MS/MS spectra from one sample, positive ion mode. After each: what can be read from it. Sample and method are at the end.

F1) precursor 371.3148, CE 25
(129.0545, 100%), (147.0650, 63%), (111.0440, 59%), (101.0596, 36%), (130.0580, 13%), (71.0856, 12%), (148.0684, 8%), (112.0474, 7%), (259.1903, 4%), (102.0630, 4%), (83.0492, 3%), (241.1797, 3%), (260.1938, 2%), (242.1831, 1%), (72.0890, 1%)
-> Di(2-ethylhexyl) adipate, C22H42O4, [M+H]+, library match (level 2). SMILES CCCCC(CC)COC(=O)CCCCC(=O)OCC(CC)CCCC. Belongs to Lipids and lipid-like molecules > Fatty Acyls. Observed at 1069 s.
Peak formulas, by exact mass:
  71.0856 C5H11+
  83.0492 C5H7O+
  101.0596 C5H9O2+
  111.0440 C6H7O2+
  129.0545 C6H9O3+
  147.0650 C6H11O4+
  241.1797 C14H25O3+ (piece *C(=O)CCCCC(=O)OCC(CC)CCCC)
  259.1903 C14H27O4+ (piece *OC(=O)CCCCC(=O)OCC(CC)CCCC)

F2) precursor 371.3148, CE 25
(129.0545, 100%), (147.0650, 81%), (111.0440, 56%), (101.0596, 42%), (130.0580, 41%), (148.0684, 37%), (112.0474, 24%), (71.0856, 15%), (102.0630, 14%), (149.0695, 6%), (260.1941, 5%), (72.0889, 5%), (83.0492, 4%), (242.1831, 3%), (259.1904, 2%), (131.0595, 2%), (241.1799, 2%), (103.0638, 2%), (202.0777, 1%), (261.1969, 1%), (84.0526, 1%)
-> Formula C22H42O4, ion [M+H]+. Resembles Di(2-ethylhexyl) adipate (CCCCC(CC)COC(=O)CCCCC(=O)OCC(CC)CCCC) but not peak for peak; possibly an isomer. Observed at 1070 s.
Peak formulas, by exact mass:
  71.0856 C5H11+
  83.0492 C5H7O+
  101.0596 C5H9O2+
  111.0440 C6H7O2+
  129.0545 C6H9O3+
  147.0650 C6H11O4+
  241.1799 C14H25O3+ (C8H18O lost)
  259.1904 C14H27O4+ (C8H16 lost)

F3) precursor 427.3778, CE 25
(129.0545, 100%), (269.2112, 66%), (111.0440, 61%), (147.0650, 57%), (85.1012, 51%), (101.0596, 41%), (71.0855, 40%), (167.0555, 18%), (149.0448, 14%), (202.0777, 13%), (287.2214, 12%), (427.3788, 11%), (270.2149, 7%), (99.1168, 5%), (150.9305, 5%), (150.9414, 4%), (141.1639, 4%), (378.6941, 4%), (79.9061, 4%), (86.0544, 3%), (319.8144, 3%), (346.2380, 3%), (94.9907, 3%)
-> Ion C26H51O4+, likely [M+H]+ of C26H50O4; structure open. Likely class: Fatty Acyls. Observed at 1077 s.
Candidates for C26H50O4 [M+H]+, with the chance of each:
  bis(8-methylnonyl) hexanedioate, CC(C)CCCCCCCOC(=O)CCCCC(=O)OCCCCCCCC(C)C, p=0.21
  didecyl hexanedioate, CCCCCCCCCCOC(=O)CCCCC(=O)OCCCCCCCCCC, p=0.05
  CC(C)CCCC(C)CCOC(=O)CCCCC(=O)OCCC(C)CCCC(C)C (in silico), p=0.04
  bis(5-methyl-2-propan-2-ylhexyl) hexanedioate, CC(C)CCC(COC(=O)CCCCC(=O)OCC(CCC(C)C)C(C)C)C(C)C, p=0.04
  bis(2-ethyloctyl) hexanedioate, CCCCCCC(CC)COC(=O)CCCCC(=O)OCC(CC)CCCCCC, p=0.04
  not listed, p=0.62
Peak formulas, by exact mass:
  71.0855 C5H11+
  85.1012 C6H13+
  99.1168 C7H15+
  101.0596 C5H9O2+
  111.0440 C6H7O2+
  129.0545 C6H9O3+
  141.1639 C10H21+
  147.0650 C6H11O4+
  269.2112 C16H29O3+ (C10H22O lost)
  287.2214 C16H31O4+ (C10H20 lost)
  427.3788 C26H51O4+ (precursor)

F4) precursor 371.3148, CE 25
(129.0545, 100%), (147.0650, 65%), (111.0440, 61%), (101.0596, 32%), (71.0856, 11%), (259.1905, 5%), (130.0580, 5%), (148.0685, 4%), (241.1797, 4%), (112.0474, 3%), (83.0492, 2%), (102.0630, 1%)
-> [M+H]+ of Di(2-ethylhexyl) adipate (C22H42O4); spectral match. C(CCC)C(CC)COC(=O)CCCCC(=O)OCC(CC)CCCC. Observed at 1077 s.
Peak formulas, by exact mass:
  71.0856 C5H11+
  83.0492 C5H7O+
  101.0596 C5H9O2+
  111.0440 C6H7O2+
  129.0545 C6H9O3+
  147.0650 C6H11O4+
  241.1797 C14H25O3+ (piece *C(=O)CCCCC(=O)OCC(CC)CCCC)
  259.1905 C14H27O4+ (piece *OC(=O)CCCCC(=O)OCC(CC)CCCC)

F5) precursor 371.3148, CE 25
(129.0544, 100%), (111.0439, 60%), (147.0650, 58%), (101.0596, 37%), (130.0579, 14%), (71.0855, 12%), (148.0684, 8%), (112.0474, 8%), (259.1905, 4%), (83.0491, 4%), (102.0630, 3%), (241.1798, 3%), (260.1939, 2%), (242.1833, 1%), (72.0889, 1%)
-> C22H42O4, seen as [M+H]+. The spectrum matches Di(2-ethylhexyl) adipate, C(CC)CC(CC)COC(=O)CCCCC(=O)OCC(CC)CCCC (MSI level 2). (Fatty Acyls). Observed at 1077 s.
Peak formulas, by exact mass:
  71.0855 C5H11+
  83.0491 C5H7O+
  101.0596 C5H9O2+
  111.0439 C6H7O2+
  129.0544 C6H9O3+
  147.0650 C6H11O4+
  241.1798 C14H25O3+ (piece *C(=O)CCCCC(=O)OCC(CC)CCCC)
  259.1905 C14H27O4+ (piece *OC(=O)CCCCC(=O)OCC(CC)CCCC)

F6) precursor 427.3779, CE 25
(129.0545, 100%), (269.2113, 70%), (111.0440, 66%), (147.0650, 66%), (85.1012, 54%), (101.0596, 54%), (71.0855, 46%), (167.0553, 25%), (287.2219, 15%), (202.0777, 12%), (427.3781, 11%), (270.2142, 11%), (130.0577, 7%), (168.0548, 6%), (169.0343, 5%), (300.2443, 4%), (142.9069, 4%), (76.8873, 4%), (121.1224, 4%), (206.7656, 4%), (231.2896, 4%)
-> Ion C26H51O4+, likely [M+H]+ of C26H50O4; structure open. Likely class: Fatty Acyls. Observed at 1086 s.
Candidates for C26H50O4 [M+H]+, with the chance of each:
  bis(8-methylnonyl) hexanedioate, CC(C)CCCCCCCOC(=O)CCCCC(=O)OCCCCCCCC(C)C, p=0.21
  didecyl hexanedioate, CCCCCCCCCCOC(=O)CCCCC(=O)OCCCCCCCCCC, p=0.05
  CC(C)CCCC(C)CCOC(=O)CCCCC(=O)OCCC(C)CCCC(C)C (in silico), p=0.04
  bis(5-methyl-2-propan-2-ylhexyl) hexanedioate, CC(C)CCC(COC(=O)CCCCC(=O)OCC(CCC(C)C)C(C)C)C(C)C, p=0.04
  bis(2-ethyloctyl) hexanedioate, CCCCCCC(CC)COC(=O)CCCCC(=O)OCC(CC)CCCCCC, p=0.04
  not listed, p=0.62
Peak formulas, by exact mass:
  71.0855 C5H11+
  85.1012 C6H13+
  101.0596 C5H9O2+
  111.0440 C6H7O2+
  129.0545 C6H9O3+
  147.0650 C6H11O4+
  269.2113 C16H29O3+ (C10H22O lost)
  287.2219 C16H31O4+ (C10H20 lost)
  427.3781 C26H51O4+ (precursor)

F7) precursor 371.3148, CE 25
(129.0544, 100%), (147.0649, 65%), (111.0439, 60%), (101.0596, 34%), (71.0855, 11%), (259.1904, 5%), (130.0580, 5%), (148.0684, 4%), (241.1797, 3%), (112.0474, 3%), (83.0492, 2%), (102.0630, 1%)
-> Putatively Di(2-ethylhexyl) adipate (C22H42O4, [M+H]+): CCCCC(CC)COC(=O)CCCCC(=O)OCC(CC)CCCC No standard was run, so an isomer is possible. Observed at 1087 s.
Peak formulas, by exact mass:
  71.0855 C5H11+
  83.0492 C5H7O+
  101.0596 C5H9O2+
  111.0439 C6H7O2+
  129.0544 C6H9O3+
  147.0649 C6H11O4+
  241.1797 C14H25O3+ (piece *C(=O)CCCCC(=O)OCC(CC)CCCC)
  259.1904 C14H27O4+ (piece *OC(=O)CCCCC(=O)OCC(CC)CCCC)

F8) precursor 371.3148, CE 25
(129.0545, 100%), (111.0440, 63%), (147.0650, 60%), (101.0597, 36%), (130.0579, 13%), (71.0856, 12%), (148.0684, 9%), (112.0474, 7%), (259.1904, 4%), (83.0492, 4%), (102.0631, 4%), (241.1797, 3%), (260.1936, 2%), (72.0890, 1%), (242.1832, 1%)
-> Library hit: Di(2-ethylhexyl) adipate; C22H42O4; [M+H]+; CCCCC(CC)COC(=O)CCCCC(=O)OCC(CC)CCCC. Class: Fatty Acyls. Observed at 1087 s.
Peak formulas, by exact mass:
  71.0856 C5H11+
  83.0492 C5H7O+
  101.0597 C5H9O2+
  111.0440 C6H7O2+
  129.0545 C6H9O3+
  147.0650 C6H11O4+
  241.1797 C14H25O3+ (piece *C(=O)CCCCC(=O)OCC(CC)CCCC)
  259.1904 C14H27O4+ (piece *OC(=O)CCCCC(=O)OCC(CC)CCCC)

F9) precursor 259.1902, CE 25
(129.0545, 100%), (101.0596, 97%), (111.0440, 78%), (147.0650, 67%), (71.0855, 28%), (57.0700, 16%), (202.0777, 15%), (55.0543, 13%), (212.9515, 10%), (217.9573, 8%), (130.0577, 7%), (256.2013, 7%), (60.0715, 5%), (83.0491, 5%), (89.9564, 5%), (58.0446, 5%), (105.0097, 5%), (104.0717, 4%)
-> Ion formula C14H27O4+; adduct and structure open. Likely class: Fatty Acyls. Observed at 1088 s.
Peak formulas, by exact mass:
  55.0543 C4H7+
  57.0700 C4H9+
  71.0855 C5H11+ (C9H16O4 lost)
  83.0491 C5H7O+ (C9H20O3 lost)
  101.0596 C5H9O2+ (C9H18O2 lost)
  111.0440 C6H7O2+ (C8H20O2 lost)
  129.0545 C6H9O3+ (C8H18O lost)
  147.0650 C6H11O4+ (C8H16 lost)

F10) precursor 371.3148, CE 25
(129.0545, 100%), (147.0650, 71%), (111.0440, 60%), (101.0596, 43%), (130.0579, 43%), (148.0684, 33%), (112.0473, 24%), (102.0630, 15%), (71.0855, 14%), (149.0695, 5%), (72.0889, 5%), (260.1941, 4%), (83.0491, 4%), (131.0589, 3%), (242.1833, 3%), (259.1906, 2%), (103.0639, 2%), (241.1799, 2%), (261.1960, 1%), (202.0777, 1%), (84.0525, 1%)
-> C22H42O4, [M+H]+: Di(2-ethylhexyl) adipate or an isomer (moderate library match). CCCCC(CC)COC(=O)CCCCC(=O)OCC(CC)CCCC. Compound class: Lipids and lipid-like molecules > Fatty Acyls. Observed at 1088 s.
Peak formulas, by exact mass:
  71.0855 C5H11+
  83.0491 C5H7O+
  101.0596 C5H9O2+
  111.0440 C6H7O2+
  129.0545 C6H9O3+
  147.0650 C6H11O4+
  241.1799 C14H25O3+ (C8H18O lost)
  259.1906 C14H27O4+ (C8H16 lost)

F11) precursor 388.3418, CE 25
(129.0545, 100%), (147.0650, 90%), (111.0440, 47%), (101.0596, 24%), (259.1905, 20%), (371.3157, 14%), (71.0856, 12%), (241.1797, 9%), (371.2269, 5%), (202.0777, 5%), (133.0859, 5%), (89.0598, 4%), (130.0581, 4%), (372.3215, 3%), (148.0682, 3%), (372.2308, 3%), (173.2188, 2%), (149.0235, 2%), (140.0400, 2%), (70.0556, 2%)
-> Di(2-ethylhexyl) adipate, CCCCC(CC)COC(=O)CCCCC(=O)OCC(CC)CCCC or a close isomer (C22H42O4, [M+NH4]+). Observed at 1088 s.
Candidates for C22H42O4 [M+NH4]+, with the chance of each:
  Di(2-ethylhexyl) adipate, CCCCC(CC)COC(=O)CCCCC(=O)OCC(CC)CCCC, p=0.46
  not listed, p=0.54
Peak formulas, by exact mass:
  71.0856 C5H11+
  101.0596 C5H9O2+
  111.0440 C6H7O2+
  129.0545 C6H9O3+
  147.0650 C6H11O4+
  259.1905 C14H27O4+ (C8H19N lost)
  371.3157 C22H43O4+ (NH3 lost)

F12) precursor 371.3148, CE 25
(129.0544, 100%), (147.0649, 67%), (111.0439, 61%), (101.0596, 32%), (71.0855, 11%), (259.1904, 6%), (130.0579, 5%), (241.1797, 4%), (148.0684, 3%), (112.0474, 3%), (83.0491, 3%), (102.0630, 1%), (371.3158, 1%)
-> Di(2-ethylhexyl) adipate, C22H42O4, [M+H]+, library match (level 2). SMILES CCCCC(CC)COC(=O)CCCCC(=O)OCC(CC)CCCC. (Lipids and lipid-like molecules / Fatty Acyls). Observed at 1095 s.
Peak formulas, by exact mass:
  71.0855 C5H11+
  83.0491 C5H7O+
  101.0596 C5H9O2+
  111.0439 C6H7O2+
  129.0544 C6H9O3+
  147.0649 C6H11O4+
  241.1797 C14H25O3+ (piece *C(=O)CCCCC(=O)OCC(CC)CCCC)
  259.1904 C14H27O4+ (piece *OC(=O)CCCCC(=O)OCC(CC)CCCC)
  371.3158 C22H43O4+ (precursor)

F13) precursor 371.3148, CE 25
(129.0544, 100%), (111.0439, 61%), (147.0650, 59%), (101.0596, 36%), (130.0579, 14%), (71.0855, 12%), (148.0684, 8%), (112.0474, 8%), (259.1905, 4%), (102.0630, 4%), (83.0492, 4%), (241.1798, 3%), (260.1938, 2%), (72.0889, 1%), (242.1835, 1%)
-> Di(2-ethylhexyl) adipate, C22H42O4, [M+H]+, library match (level 2). SMILES CCCCC(CC)COC(=O)CCCCC(=O)OCC(CC)CCCC. Compound class: Lipids and lipid-like molecules / Fatty Acyls. Observed at 1096 s.
Peak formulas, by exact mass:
  71.0855 C5H11+
  83.0492 C5H7O+
  101.0596 C5H9O2+
  111.0439 C6H7O2+
  129.0544 C6H9O3+
  147.0650 C6H11O4+
  241.1798 C14H25O3+ (piece *C(=O)CCCCC(=O)OCC(CC)CCCC)
  259.1905 C14H27O4+ (piece *OC(=O)CCCCC(=O)OCC(CC)CCCC)

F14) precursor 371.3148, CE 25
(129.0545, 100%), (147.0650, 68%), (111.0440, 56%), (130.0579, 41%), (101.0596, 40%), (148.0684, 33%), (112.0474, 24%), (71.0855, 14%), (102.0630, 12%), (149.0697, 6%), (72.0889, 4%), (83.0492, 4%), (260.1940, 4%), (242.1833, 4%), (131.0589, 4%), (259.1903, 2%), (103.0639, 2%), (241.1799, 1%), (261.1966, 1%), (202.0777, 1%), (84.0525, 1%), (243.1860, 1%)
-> Formula C22H42O4, ion [M+H]+. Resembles Di(2-ethylhexyl) adipate (CCCCC(CC)COC(=O)CCCCC(=O)OCC(CC)CCCC) but not peak for peak; possibly an isomer. Observed at 1096 s.
Peak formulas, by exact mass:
  71.0855 C5H11+
  83.0492 C5H7O+
  101.0596 C5H9O2+
  111.0440 C6H7O2+
  129.0545 C6H9O3+
  147.0650 C6H11O4+
  241.1799 C14H25O3+ (C8H18O lost)
  259.1903 C14H27O4+ (C8H16 lost)

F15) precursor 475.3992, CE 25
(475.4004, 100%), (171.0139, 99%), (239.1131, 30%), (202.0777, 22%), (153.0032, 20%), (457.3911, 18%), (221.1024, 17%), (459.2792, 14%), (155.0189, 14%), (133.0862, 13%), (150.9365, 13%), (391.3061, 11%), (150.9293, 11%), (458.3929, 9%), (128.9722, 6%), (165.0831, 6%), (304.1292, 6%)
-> No confident match or formula. Observed at 1104 s.

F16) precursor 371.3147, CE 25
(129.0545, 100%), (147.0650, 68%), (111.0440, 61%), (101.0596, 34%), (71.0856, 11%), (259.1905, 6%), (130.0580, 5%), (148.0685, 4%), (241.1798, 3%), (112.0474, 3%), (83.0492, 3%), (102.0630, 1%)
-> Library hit: Di(2-ethylhexyl) adipate; C22H42O4; [M+H]+; CCCCC(CC)COC(=O)CCCCC(=O)OCC(CC)CCCC. Observed at 1105 s.
Peak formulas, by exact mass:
  71.0856 C5H11+
  83.0492 C5H7O+
  101.0596 C5H9O2+
  111.0440 C6H7O2+
  129.0545 C6H9O3+
  147.0650 C6H11O4+
  241.1798 C14H25O3+ (piece *C(=O)CCCCC(=O)OCC(CC)CCCC)
  259.1905 C14H27O4+ (piece *OC(=O)CCCCC(=O)OCC(CC)CCCC)

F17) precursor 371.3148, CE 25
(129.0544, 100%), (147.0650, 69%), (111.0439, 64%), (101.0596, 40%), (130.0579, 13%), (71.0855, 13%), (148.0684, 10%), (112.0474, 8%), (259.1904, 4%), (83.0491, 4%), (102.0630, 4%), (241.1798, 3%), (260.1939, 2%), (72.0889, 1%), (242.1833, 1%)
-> Di(2-ethylhexyl) adipate, C22H42O4, [M+H]+, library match (level 2). SMILES CCCCC(CC)COC(=O)CCCCC(=O)OCC(CC)CCCC. Observed at 1106 s.
Peak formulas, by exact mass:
  71.0855 C5H11+
  83.0491 C5H7O+
  101.0596 C5H9O2+
  111.0439 C6H7O2+
  129.0544 C6H9O3+
  147.0650 C6H11O4+
  241.1798 C14H25O3+ (piece *C(=O)CCCCC(=O)OCC(CC)CCCC)
  259.1904 C14H27O4+ (piece *OC(=O)CCCCC(=O)OCC(CC)CCCC)

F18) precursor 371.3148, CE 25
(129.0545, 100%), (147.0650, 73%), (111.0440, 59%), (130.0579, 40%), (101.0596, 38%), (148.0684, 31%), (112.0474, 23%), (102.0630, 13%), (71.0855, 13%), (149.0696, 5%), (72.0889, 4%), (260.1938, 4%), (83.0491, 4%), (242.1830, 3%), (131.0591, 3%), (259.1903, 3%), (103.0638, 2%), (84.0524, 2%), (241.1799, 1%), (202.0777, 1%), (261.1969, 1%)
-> Formula C22H42O4, ion [M+H]+. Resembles Di(2-ethylhexyl) adipate (C(C)CCC(CC)COC(=O)CCCCC(=O)OCC(CC)CCCC) but not peak for peak; possibly an isomer. Observed at 1106 s.
Peak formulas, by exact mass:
  71.0855 C5H11+
  83.0491 C5H7O+
  101.0596 C5H9O2+
  111.0440 C6H7O2+
  129.0545 C6H9O3+
  147.0650 C6H11O4+
  241.1799 C14H25O3+ (C8H18O lost)
  259.1903 C14H27O4+ (C8H16 lost)

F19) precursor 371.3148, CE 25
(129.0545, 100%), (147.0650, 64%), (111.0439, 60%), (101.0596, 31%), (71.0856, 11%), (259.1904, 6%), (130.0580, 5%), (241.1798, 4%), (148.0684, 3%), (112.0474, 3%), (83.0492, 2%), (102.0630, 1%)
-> [M+H]+, C22H42O4, CCCCC(CC)COC(=O)CCCCC(=O)OCC(CC)CCCC, Di(2-ethylhexyl) adipate [level 2]. Observed at 1114 s.
Peak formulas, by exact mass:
  71.0856 C5H11+
  83.0492 C5H7O+
  101.0596 C5H9O2+
  111.0439 C6H7O2+
  129.0545 C6H9O3+
  147.0650 C6H11O4+
  241.1798 C14H25O3+ (piece *C(=O)CCCCC(=O)OCC(CC)CCCC)
  259.1904 C14H27O4+ (piece *OC(=O)CCCCC(=O)OCC(CC)CCCC)

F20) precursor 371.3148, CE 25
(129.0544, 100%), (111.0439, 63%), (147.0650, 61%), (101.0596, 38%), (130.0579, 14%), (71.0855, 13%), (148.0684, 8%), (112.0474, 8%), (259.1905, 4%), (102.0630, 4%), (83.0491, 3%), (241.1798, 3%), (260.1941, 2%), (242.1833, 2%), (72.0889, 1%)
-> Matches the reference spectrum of Di(2-ethylhexyl) adipate. Formula C22H42O4, ion [M+H]+, structure CCCCC(CC)COC(=O)CCCCC(=O)OCC(CC)CCCC. Observed at 1114 s.
Peak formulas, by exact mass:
  71.0855 C5H11+
  83.0491 C5H7O+
  101.0596 C5H9O2+
  111.0439 C6H7O2+
  129.0544 C6H9O3+
  147.0650 C6H11O4+
  241.1798 C14H25O3+ (piece *C(=O)CCCCC(=O)OCC(CC)CCCC)
  259.1905 C14H27O4+ (piece *OC(=O)CCCCC(=O)OCC(CC)CCCC)

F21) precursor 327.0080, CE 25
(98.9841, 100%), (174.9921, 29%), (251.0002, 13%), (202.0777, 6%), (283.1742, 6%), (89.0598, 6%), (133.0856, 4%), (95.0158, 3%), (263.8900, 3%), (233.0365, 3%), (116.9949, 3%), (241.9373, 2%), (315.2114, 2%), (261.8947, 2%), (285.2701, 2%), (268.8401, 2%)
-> Ion C9H19Cl3O4P+, likely [M+H]+ of C9H18Cl3O4P; structure open. Likely class: Organic phosphoric acids and derivatives. Observed at 1116 s.

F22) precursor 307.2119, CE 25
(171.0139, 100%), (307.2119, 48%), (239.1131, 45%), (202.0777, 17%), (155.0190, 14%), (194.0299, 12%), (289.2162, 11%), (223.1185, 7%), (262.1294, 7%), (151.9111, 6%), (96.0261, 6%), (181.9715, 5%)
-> No confident match or formula. Observed at 1122 s.

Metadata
Organism: Homo sapiens
Mass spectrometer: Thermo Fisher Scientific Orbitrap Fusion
Sample: extract: methanol; clinical group: maternal vitamin D sufficient (25-D >45 ng/mL); material: breast milk; vitamin d status: High; sample source: Maternal Breast Milk MS Ionization; chromatography: Reversed phase; Phenomenex Luna C18 (100 mm x 1 mm, 3-micron, 100 angstrom Pore)
Project: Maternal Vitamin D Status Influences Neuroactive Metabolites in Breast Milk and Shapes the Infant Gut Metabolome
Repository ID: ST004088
